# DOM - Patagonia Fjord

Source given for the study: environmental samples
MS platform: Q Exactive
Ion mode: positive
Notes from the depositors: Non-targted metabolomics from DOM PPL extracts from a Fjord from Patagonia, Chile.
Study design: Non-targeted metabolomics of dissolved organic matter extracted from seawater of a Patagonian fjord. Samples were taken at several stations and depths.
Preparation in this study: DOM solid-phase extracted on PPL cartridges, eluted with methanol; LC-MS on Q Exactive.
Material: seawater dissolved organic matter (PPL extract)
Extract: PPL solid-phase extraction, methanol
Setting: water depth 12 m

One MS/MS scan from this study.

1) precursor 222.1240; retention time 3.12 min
* m/z 222.1226 intensiteit 100.0 C11H16N3O2+ (precursor)
* m/z 166.0864 intensiteit 18.6 C9H12NO2+ (C2H4N2 lost)
* m/z 96.0808 intensiteit 16.5 C6H10N+
* m/z 164.0706 intensiteit 7.5 C9H10NO2+ (C2H6N2 lost)
* m/z 204.1202 intensiteit 6.6
* m/z 205.0973 intensiteit 6.1 C11H13N2O2+ (NH3 lost)
* m/z 99.0441 intensiteit 5.1 C5H7O2+
* m/z 207.1004 intensiteit 4.8 C10H13N3O2+•
* m/z 204.1009 intensiteit 4.7
* m/z 176.0581 intensiteit 4.0 C9H8N2O2+•
* m/z 191.0816 intensiteit 3.5 C10H11N2O2+ (CH5N lost)
* m/z 132.0444 intensiteit 2.5 C8H6NO+ (C3H10N2O lost)
* m/z 190.0880 intensiteit 1.8
* m/z 176.1062 intensiteit 1.6
* m/z 173.0813 intensiteit 1.6
* m/z 162.0912 intensiteit 1.5 C10H12NO+ (CH4N2O lost)
* m/z 190.0708 intensiteit 1.3
* m/z 204.0643 intensiteit 1.2
* m/z 163.0754 intensiteit 0.9 C10H11O2+ (CH5N3 lost)
* m/z 95.0487 intensiteit 0.8 C6H7O+
* m/z 131.0598 intensiteit 0.8 C8H7N2+ (C3H9NO2 lost)
* m/z 187.0952 intensiteit 0.8
* m/z 151.0621 intensiteit 0.7
* m/z 134.0594 intensiteit 0.6
* m/z 101.0593 intensiteit 0.6
* m/z 178.0853 intensiteit 0.6
* m/z 113.0593 intensiteit 0.6
* m/z 148.0622 intensiteit 0.6
Interpretation: Composition C11H16N3O2+; not identified further.
